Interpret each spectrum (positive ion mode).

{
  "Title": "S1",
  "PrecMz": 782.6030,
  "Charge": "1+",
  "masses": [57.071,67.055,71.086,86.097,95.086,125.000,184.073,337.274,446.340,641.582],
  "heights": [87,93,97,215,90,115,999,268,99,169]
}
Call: Formula only (level 4): ion C45H85NO7P+; adduct uncertain. Retention 15.9 min.
Annotated peaks: m/z 57.071 C4H9+; m/z 67.055 C5H7+; m/z 71.086 C5H11+; m/z 86.097 C5H12N+; m/z 95.086 C7H11+; m/z 125.000 C2H6O4P+; m/z 184.073 C5H15NO4P+; m/z 337.274 C21H37O3+; m/z 446.340 C24H49NO4P+

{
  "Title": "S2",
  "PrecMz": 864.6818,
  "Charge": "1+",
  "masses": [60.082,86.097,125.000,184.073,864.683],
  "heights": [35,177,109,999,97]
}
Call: The ion is best explained as C51H95NO7P+. Retention 15.9 min.
Annotated peaks: m/z 86.097 C5H12N+; m/z 125.000 C2H6O4P+; m/z 184.073 C5H15NO4P+; m/z 864.683 precursor

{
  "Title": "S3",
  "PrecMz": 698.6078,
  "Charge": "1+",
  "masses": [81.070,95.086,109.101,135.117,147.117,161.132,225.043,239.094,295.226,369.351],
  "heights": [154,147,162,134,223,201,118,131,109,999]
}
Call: Ion C45H80NO4+, likely [M+NH4]+ of C45H76O4; structure open. Estimated probability 0.91. Retention 16.1 min.
Annotated peaks: m/z 81.070 C6H9+; m/z 95.086 C7H11+; m/z 109.101 C8H13+; m/z 135.117 C10H15+; m/z 147.117 C11H15+; m/z 161.132 C12H17+; m/z 369.351 C27H45+

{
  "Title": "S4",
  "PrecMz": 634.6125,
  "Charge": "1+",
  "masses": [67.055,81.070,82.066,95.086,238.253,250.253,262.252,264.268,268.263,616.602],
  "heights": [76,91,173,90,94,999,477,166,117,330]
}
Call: Ion C41H80NO3+, likely [M+H]+ of C41H79NO3; structure open. Estimated probability 0.97. Retention 16.3 min.
Annotated peaks: m/z 67.055 C5H7+; m/z 81.070 C6H9+; m/z 82.066 C5H8N+; m/z 95.086 C7H11+; m/z 238.253 C16H32N+; m/z 250.253 C17H32N+; m/z 616.602 C41H78NO2+ loss of H2O

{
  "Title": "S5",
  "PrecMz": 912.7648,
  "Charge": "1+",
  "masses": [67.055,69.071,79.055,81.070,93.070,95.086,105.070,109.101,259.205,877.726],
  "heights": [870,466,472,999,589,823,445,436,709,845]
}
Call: The ion is C57H102NO7+. Estimated probability 0.93. Retention 16.6 min.
Annotated peaks: m/z 67.055 C5H7+; m/z 69.071 C5H9+; m/z 79.055 C6H7+; m/z 81.070 C6H9+; m/z 93.070 C7H9+; m/z 95.086 C7H11+; m/z 105.070 C8H9+; m/z 109.101 C8H13+

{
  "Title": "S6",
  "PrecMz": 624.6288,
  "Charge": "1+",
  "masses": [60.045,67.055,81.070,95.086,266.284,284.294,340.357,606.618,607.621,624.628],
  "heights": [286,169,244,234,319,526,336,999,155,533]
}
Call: [M+H]+ of Cer 40:0;O2, C40H81NO3. Estimated probability 0.95. Retention 16.8 min.
Annotated peaks: m/z 60.045 C2H6NO+; m/z 67.055 C5H7+; m/z 81.070 C6H9+; m/z 95.086 C7H11+; m/z 606.618 C40H80NO2+ loss of H2O; m/z 624.628 precursor

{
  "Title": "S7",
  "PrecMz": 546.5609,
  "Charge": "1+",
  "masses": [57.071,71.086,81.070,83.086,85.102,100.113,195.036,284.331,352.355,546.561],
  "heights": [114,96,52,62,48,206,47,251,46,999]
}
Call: Ion C37H72NO+, likely [M+H]+ of C37H71NO; structure open. Estimated probability 0.91. Retention 16.9 min.
Annotated peaks: m/z 57.071 C4H9+; m/z 71.086 C5H11+; m/z 81.070 C6H9+; m/z 83.086 C6H11+; m/z 85.102 C6H13+; m/z 100.113 C6H14N+; m/z 284.331 C19H42N+; m/z 546.561 precursor

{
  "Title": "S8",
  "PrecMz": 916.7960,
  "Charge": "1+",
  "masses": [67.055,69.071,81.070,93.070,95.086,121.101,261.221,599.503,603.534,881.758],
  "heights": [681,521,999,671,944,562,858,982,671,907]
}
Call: The ion is C57H106NO7+. Estimated probability 0.91. Retention 17.1 min.
Annotated peaks: m/z 67.055 C5H7+; m/z 69.071 C5H9+; m/z 81.070 C6H9+; m/z 93.070 C7H9+; m/z 95.086 C7H11+; m/z 121.101 C9H13+

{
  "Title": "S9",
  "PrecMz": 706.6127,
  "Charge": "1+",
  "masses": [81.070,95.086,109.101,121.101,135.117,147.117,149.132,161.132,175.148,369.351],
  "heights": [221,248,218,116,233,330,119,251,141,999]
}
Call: [M+NH4]+ of CE 20:4;O, C47H76O3. Estimated probability 0.93. Retention 17.1 min.
Annotated peaks: m/z 81.070 C6H9+; m/z 95.086 C7H11+; m/z 109.101 C8H13+; m/z 121.101 C9H13+; m/z 135.117 C10H15+; m/z 147.117 C11H15+; m/z 149.132 C11H17+; m/z 161.132 C12H17+; m/z 175.148 C13H19+; m/z 369.351 C27H45+

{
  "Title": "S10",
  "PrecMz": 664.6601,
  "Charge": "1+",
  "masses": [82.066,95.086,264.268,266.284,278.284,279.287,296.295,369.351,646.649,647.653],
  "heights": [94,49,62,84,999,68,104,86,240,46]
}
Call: Ion C43H86NO3+, likely [M+H]+ of C43H85NO3; structure open. Estimated probability 1.00. Retention 17.2 min.
Annotated peaks: m/z 82.066 C5H8N+; m/z 95.086 C7H11+; m/z 266.284 C18H36N+; m/z 278.284 C19H36N+; m/z 296.295 C19H38NO+; m/z 646.649 C43H84NO2+ loss of H2O

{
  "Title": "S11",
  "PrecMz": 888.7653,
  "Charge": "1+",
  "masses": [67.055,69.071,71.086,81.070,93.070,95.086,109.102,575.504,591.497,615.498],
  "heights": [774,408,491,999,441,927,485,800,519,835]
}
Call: The ion is C55H102NO7+. Estimated probability 0.92. Retention 17.2 min.
Annotated peaks: m/z 67.055 C5H7+; m/z 69.071 C5H9+; m/z 71.086 C5H11+; m/z 81.070 C6H9+; m/z 93.070 C7H9+; m/z 95.086 C7H11+; m/z 109.102 C8H13+; m/z 575.504 C37H67O4+; m/z 615.498 C39H67O5+

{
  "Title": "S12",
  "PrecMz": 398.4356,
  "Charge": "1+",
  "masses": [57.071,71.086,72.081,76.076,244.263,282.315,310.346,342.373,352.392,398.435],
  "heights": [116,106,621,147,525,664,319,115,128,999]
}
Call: The ion is C26H56NO+. Estimated probability 0.96. Retention 17.3 min.
Annotated peaks: m/z 57.071 C4H9+; m/z 71.086 C5H11+; m/z 72.081 C4H10N+; m/z 76.076 C3H10NO+; m/z 244.263 C15H34NO+ loss of C11H22; m/z 282.315 C19H40N+ loss of C7H16O; m/z 342.373 C22H48NO+ loss of C4H8; m/z 398.435 precursor

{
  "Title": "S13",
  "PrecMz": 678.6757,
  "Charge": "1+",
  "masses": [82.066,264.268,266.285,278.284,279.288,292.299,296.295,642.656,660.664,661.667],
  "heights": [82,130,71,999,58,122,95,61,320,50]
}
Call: Ion C44H88NO3+, likely [M+H]+ of C44H87NO3; structure open. Class: Sphingolipids. Estimated probability 0.97. Retention 17.4 min.
Annotated peaks: m/z 82.066 C5H8N+; m/z 266.285 C18H36N+; m/z 278.284 C19H36N+; m/z 296.295 C19H38NO+; m/z 642.656 C44H84NO+ loss of 2 H2O

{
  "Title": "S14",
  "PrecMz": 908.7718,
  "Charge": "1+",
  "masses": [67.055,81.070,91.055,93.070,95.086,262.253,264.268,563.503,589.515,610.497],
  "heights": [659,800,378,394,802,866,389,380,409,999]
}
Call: The ion is C58H102NO6+. Estimated probability 1.00. Retention 18.1 min.
Annotated peaks: m/z 67.055 C5H7+; m/z 81.070 C6H9+; m/z 91.055 C7H7+; m/z 93.070 C7H9+; m/z 95.086 C7H11+; m/z 262.253 C18H32N+; m/z 563.503 C36H67O4+; m/z 610.497 C40H66O4+•

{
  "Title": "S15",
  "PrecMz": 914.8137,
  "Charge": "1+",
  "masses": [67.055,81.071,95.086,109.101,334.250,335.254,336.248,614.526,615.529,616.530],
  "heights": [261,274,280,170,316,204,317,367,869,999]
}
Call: The ion is C58H108NO6+. Class: Glycerolipids. Estimated probability 0.92. Retention 18.4 min.
Annotated peaks: m/z 67.055 C5H7+; m/z 81.071 C6H9+; m/z 95.086 C7H11+; m/z 109.101 C8H13+; m/z 334.250 C21H34O3+•; m/z 614.526 C40H70O4+•; m/z 616.530 C39H70NO4+

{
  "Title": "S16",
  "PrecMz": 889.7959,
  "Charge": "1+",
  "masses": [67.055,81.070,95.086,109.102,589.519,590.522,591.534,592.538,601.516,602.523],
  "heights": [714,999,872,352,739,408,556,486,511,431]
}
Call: The ion is C55H105N2O6+. This ion alone may not settle the call. Estimated probability 0.94. Retention 18.6 min.
Annotated peaks: m/z 67.055 C5H7+; m/z 81.070 C6H9+; m/z 95.086 C7H11+; m/z 109.102 C8H13+; m/z 589.519 C38H69O4+; m/z 591.534 C33H71N2O6+; m/z 601.516 C34H69N2O6+

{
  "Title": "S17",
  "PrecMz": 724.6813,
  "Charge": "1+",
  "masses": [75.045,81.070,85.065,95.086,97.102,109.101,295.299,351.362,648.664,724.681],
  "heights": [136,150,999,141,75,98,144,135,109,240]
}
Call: Tentative composition C45H90NO5+. Estimated probability 0.83. Retention 18.8 min.
Annotated peaks: m/z 75.045 C3H7O2+; m/z 81.070 C6H9+; m/z 85.065 C5H9O+; m/z 95.086 C7H11+; m/z 97.102 C7H13+; m/z 109.101 C8H13+; m/z 295.299 C20H39O+; m/z 351.362 C24H47O+; m/z 724.681 precursor

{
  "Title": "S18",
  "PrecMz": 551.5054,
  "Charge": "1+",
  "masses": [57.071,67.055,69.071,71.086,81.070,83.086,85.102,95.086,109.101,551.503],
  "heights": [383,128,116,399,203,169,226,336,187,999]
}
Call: The ion is C35H67O4+. Estimated probability 1.00. Retention 18.9 min.
Annotated peaks: m/z 57.071 C4H9+; m/z 67.055 C5H7+; m/z 69.071 C5H9+; m/z 71.086 C5H11+; m/z 81.070 C6H9+; m/z 83.086 C6H11+; m/z 85.102 C6H13+; m/z 95.086 C7H11+; m/z 109.101 C8H13+; m/z 551.503 precursor

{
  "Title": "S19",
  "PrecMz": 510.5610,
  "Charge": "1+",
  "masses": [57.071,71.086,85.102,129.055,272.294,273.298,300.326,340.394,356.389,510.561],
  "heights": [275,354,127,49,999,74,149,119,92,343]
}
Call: The ion is C34H72NO+. Estimated probability 0.97. Retention 19.0 min.
Annotated peaks: m/z 57.071 C4H9+; m/z 71.086 C5H11+; m/z 85.102 C6H13+; m/z 272.294 C17H38NO+; m/z 300.326 C19H42NO+; m/z 340.394 C23H50N+ loss of C11H22O; m/z 356.389 C23H50NO+ loss of C11H22; m/z 510.561 precursor

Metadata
Species: Homo sapiens
MS platform: Q-Exactive MS
Study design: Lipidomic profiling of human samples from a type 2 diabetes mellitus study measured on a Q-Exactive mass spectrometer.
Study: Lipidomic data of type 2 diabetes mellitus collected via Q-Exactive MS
Tags: metabolomics
